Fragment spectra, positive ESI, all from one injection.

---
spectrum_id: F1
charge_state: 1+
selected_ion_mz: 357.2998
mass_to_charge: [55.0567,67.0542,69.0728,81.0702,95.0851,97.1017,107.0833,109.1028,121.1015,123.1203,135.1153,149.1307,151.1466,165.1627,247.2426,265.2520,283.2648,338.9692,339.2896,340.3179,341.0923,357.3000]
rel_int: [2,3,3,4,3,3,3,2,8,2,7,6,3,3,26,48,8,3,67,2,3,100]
ann: [null,null,null,"C6H9+","C7H11+","C7H13+",null,null,"C9H13+",null,"C10H15+",null,"C11H19+","C12H21+","C18H31+","C18H33O+ (C3H8O3 lost)",null,null,"C21H39O3+ (H2O lost)",null,null,"precursor"]
ID: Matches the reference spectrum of MG 18:1: C21H40O4, ion [M+H]+. Double-bond position and branching are not determined. (monoacylglycerol). Retention 171 s.

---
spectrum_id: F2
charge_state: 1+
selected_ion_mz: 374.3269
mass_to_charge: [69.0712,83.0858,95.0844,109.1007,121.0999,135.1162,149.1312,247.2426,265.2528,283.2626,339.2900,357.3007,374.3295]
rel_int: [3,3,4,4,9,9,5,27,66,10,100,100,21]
ann: [null,null,"C7H11+",null,"C9H13+","C10H15+","C11H17+","C18H31+","C18H33O+","C18H35O2+ (C3H9NO2 lost)","C21H39O3+ (H2O + NH3 lost)","C21H41O4+ (NH3 lost)","precursor"]
ID: Lipid MG 18:1 (C21H40O4, [M+NH4]+); chains and positions are not fixed. (p = 0.91). Retention 171 s.

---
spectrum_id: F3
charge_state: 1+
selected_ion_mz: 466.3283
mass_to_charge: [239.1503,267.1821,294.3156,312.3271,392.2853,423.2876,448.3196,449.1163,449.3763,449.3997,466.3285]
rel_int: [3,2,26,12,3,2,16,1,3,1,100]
ann: [null,null,"C20H40N+","C20H42NO+",null,"C21H44O6P+ (C2H5N lost)","C23H47NO5P+ (H2O lost)",null,null,null,"precursor"]
ID: Likely formula C23H48NO6P ([M+H]+, ion C23H49NO6P+). Likely class: Glycerophospholipids. (p = 0.97). Retention 176 s.

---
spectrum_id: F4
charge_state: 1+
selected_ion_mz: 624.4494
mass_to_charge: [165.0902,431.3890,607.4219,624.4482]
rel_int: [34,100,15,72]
ann: ["C10H13O2+","C29H51O2+","C35H59O8+ (NH3 lost)","precursor"]
ID: Likely formula C35H58O8 ([M+NH4]+, ion C35H62NO8+). Likely class: Prenol lipids. (p = 1.00). Retention 193 s.
Structure candidates for C35H58O8 [M+NH4]+, most likely first: Cc1c(C)c2c(c(C)c1OC1OC(C(=O)O)C(O)C(O)C1O)CCC(C)(CCCC(C)CCCC(C)CCCC(C)C)O2 (in silico) 23%; none of these 77%

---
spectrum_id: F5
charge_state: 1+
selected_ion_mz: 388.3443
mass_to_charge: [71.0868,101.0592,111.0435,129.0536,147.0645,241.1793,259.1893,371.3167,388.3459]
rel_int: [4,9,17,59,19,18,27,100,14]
ann: [null,"C5H9O2+","C6H7O2+","C6H9O3+","C6H11O4+",null,"C14H27O4+","C22H43O4+ (NH3 lost)",null]
ID: The ion is C22H46NO4+. Likely class: Fatty Acyls. (p = 1.00). Retention 207 s.

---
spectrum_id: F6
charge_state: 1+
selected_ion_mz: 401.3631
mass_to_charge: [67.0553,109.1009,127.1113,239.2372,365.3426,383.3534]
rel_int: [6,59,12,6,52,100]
ann: ["C5H7+","C8H13+","C8H15O+","C16H31O+","C24H45O2+ (2 H2O lost)","C24H47O3+ (H2O lost)"]
ID: Likely formula C24H48O4 ([M+H]+, ion C24H49O4+). Likely class: Fatty Acyls. (p = 1.00). Retention 222 s.

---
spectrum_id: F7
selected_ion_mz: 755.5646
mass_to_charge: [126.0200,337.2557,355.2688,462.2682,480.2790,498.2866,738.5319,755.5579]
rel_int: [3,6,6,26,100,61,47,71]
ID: Not annotated. Retention 226 s.

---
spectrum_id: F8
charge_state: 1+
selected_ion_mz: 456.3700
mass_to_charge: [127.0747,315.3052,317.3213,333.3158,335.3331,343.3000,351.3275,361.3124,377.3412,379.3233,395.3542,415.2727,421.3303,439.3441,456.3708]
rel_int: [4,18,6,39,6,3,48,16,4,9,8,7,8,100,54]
ann: [null,"C23H39+","C23H41+","C23H41O+",null,null,"C23H43O2+",null,null,null,null,null,"C26H45O4+ (H2O + NH3 lost)","C26H47O5+ (NH3 lost)","precursor"]
ID: Likely formula C26H46O5 ([M+NH4]+, ion C26H50NO5+). Likely class: Fatty Acyls. (p = 0.99). Retention 242 s.
Structure candidates for C26H46O5 [M+NH4]+, most likely first: CCCCCCCCCCCCCCCCCC=C1CC(CO)(COC(C)=O)OC1=O 46%; none of these 54%

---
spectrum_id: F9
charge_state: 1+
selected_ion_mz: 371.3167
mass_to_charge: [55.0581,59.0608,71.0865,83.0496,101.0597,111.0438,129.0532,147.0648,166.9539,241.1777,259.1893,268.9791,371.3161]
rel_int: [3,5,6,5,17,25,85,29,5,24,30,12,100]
ann: [null,null,"C5H11+","C5H7O+","C5H9O2+","C6H7O2+","C6H9O3+","C6H11O4+",null,"C14H25O3+ (*C(=O)CCCCC(=O)OCC(CC)CCCC)","C14H27O4+ (*OC(=O)CCCCC(=O)OCC(CC)CCCC)",null,"precursor"]
ID: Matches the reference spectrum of Di(2-ethylhexyl) adipate. Formula C22H42O4, ion [M+H]+, structure O=C(CCCCC(=O)OCC(CC)CCCC)OCC(CC)CCCC. Compound class: Lipids and lipid-like molecules > Fatty Acyls. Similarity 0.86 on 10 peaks. Retention 254 s.

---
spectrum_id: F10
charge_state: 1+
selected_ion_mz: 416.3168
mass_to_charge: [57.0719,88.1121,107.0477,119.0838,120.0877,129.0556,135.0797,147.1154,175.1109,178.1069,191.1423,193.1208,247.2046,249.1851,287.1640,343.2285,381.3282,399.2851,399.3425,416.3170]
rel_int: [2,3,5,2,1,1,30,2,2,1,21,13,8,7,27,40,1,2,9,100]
ann: [null,null,"C7H7O+","C9H11+",null,null,"C9H11O+","C11H15+",null,null,"C13H19O+","C12H17O2+","C17H27O+","C16H25O2+","C18H23O3+","C22H31O3+ (C4H11N lost)",null,"C26H39O3+ (NH3 lost)",null,"precursor"]
ID: The ion is C26H42NO3+. Likely class: Benzene and substituted derivatives. (p = 0.93). Retention 263 s.

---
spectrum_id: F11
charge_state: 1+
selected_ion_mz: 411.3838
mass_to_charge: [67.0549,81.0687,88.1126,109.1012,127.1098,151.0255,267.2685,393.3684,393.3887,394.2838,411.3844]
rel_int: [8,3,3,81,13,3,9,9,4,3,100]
ann: ["C5H7+",null,null,"C8H13+",null,null,"C18H35O+","C26H49O2+ (H2O lost)",null,null,"precursor"]
ID: The ion is C26H51O3+. Likely class: Fatty Acyls. (p = 1.00). Retention 275 s.

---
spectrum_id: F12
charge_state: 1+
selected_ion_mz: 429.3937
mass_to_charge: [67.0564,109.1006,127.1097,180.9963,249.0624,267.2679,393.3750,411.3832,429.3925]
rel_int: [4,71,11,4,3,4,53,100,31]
ann: [null,"C8H13+",null,null,null,"C18H35O+",null,"C26H51O3+ (H2O lost)","precursor"]
ID: Likely formula C26H52O4 ([M+H]+, ion C26H53O4+). Likely class: Fatty Acyls. (p = 1.00). Retention 280 s.

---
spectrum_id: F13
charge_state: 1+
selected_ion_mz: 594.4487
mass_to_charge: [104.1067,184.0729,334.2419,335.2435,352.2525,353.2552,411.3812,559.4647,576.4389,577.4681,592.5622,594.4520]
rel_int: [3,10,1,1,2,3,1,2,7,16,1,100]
ann: ["C5H14NO+","C5H15NO4P+",null,null,null,null,null,null,"C31H63NO6P+ (H2O lost)",null,null,"precursor"]
ID: LPC 23:0, C31H64NO7P, [M+H]+; lysophosphatidylcholine by its class-specific fragments. The spectrum gives chain length, not branching or attachment site. Retention 283 s.

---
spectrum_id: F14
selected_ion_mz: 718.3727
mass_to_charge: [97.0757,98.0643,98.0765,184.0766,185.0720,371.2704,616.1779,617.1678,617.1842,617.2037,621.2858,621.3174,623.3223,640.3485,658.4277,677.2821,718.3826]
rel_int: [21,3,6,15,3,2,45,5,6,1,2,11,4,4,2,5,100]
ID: Not annotated. Retention 283 s.

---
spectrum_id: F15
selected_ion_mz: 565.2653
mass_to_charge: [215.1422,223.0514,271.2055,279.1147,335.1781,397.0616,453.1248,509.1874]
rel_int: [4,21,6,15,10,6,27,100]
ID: Unassigned. Retention 285 s.

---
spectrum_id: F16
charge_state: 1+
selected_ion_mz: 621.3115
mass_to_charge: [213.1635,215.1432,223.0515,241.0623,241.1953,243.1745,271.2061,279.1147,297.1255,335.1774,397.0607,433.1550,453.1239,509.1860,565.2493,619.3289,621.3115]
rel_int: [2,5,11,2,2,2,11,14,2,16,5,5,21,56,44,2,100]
ann: [null,"C15H19O+","C11H12O3P+",null,null,null,"C19H27O+",null,null,null,"C17H19O7P2+","C19H31O7P2+","C21H27O7P2+","C25H35O7P2+","C29H43O7P2+ (C4H8 lost)",null,"precursor"]
ID: Likely formula C33H50O7P2 ([M+H]+, ion C33H51O7P2+). Likely class: Benzene and substituted derivatives. (p = 0.95). Retention 290 s.
Structure candidates for C33H50O7P2 [M+H]+, most likely first: CC(C)(C)c1ccc(OP2OCC3(CO2)COP(=O)(Oc2ccc(C(C)(C)C)cc2C(C)(C)C)OC3)c(C(C)(C)C)c1 30%; CC(C)(C)c1ccc(OP2(=O)OCC3(CO2)COP(=O)(c2ccc(C(C)(C)C)cc2C(C)(C)C)OC3)c(C(C)(C)C)c1 (in silico) 4%; none of these 66%

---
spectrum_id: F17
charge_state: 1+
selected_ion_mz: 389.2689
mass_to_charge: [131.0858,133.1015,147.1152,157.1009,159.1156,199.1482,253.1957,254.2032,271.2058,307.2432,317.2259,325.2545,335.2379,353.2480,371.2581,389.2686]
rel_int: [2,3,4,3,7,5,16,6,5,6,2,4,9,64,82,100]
ann: [null,null,"C11H15+",null,"C12H15+","C15H19+","C19H25+",null,"C19H27O+","C23H31+ (CH6O4 lost)",null,null,"C24H31O+ (3 H2O lost)","C24H33O2+ (2 H2O lost)","C24H35O3+ (H2O lost)","precursor"]
ID: The ion is C24H37O4+. Likely class: Steroids and steroid derivatives. (p = 1.00). Retention 292 s.

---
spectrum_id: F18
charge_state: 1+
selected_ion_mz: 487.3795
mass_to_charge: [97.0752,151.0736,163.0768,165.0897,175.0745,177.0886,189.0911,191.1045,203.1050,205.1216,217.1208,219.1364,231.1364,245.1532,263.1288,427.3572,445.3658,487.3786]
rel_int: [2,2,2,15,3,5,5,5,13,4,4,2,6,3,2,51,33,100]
ann: [null,"C9H11O2+",null,"C10H13O2+","C11H11O2+",null,"C12H13O2+",null,"C13H15O2+","C13H17O2+","C14H17O2+","C14H19O2+","C15H19O2+","C16H21O2+",null,"C29H47O2+ (C2H4O2 lost)","C29H49O3+ (C2H2O lost)","precursor"]
ID: The ion is C31H51O4+. Likely class: Prenol lipids. (p = 1.00). Retention 294 s.

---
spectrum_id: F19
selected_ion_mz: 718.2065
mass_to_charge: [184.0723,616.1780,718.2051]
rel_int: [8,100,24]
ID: Unassigned. Retention 304 s.

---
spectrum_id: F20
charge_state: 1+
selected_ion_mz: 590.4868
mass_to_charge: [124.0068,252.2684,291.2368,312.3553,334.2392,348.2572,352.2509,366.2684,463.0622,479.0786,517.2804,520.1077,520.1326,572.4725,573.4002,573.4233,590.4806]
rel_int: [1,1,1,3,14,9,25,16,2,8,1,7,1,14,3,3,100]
ann: ["C2H6NO3S+",null,null,null,"C17H36NO3S+","C18H38NO3S+","C17H38NO4S+","C18H40NO4S+",null,null,null,null,null,"C33H66NO4S+ (H2O lost)",null,null,"precursor"]
ID: Likely formula C33H67NO5S ([M+H]+, ion C33H68NO5S+). Likely class: Fatty Acyls. (p = 0.95). Retention 310 s.
Structure candidates for C33H67NO5S [M+H]+, most likely first: 2-(hexadecanoylamino)-3-hydroxyheptadecane-1-sulfonic acid, CCCCCCCCCCCCCCCC(=O)NC(CS(=O)(=O)O)C(O)CCCCCCCCCCCCCC 46%; CC(C)CCCCCCCCCCCCC(=O)NC(CS(=O)(=O)O)C(O)CCCCCCCCCCCC(C)C (in silico) 4%; none of these 50%

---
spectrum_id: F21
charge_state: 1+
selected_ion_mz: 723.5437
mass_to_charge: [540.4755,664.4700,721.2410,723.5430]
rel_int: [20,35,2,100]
ann: [null,"C36H68NNaO6P+ (C3H9N lost)",null,"precursor"]
ID: Likely formula C39H77N2O6P ([M+Na]+, ion C39H77N2NaO6P+). Likely class: Sphingolipids. (p = 0.97). Retention 318 s.

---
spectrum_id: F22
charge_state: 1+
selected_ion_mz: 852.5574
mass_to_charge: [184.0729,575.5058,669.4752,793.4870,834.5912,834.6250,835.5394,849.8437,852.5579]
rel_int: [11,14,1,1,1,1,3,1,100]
ann: ["C5H15NO4P+",null,null,"C40H74O13P+ (C3H9N lost)",null,null,null,null,"precursor"]
ID: The ion is C43H83NO13P+. Likely class: Glycerophospholipids. (p = 0.97). Retention 319 s.

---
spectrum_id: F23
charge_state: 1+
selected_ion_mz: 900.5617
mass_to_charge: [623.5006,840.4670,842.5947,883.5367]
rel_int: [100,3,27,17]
ann: [null,null,null,"C47H80O13P+ (NH3 lost)"]
ID: Fragments are those of a phosphatidylinositol. Mass fits PI 38:6, C47H79O13P, as [M+NH4]+. Only the total of carbons and double bonds is known. Retention 319 s.

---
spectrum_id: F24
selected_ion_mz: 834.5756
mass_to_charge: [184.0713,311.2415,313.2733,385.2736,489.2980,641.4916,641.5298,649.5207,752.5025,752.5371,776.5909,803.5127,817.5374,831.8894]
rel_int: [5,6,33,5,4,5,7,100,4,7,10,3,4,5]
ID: No annotation. Retention 330 s.

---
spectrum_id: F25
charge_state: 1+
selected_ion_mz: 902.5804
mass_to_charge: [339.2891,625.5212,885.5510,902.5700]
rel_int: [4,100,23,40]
ann: ["C21H39O3+",null,"C47H82O13P+ (NH3 lost)","precursor"]
ID: The ion is C47H85NO13P+. Likely class: Glycerophospholipids. (p = 1.00). Retention 332 s.

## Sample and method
Organism or sample type: Mus musculus
Material: plasma
Time: 24 weeks of age
Treatment: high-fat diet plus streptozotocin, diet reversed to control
Strain: C57BL/6
Dataset: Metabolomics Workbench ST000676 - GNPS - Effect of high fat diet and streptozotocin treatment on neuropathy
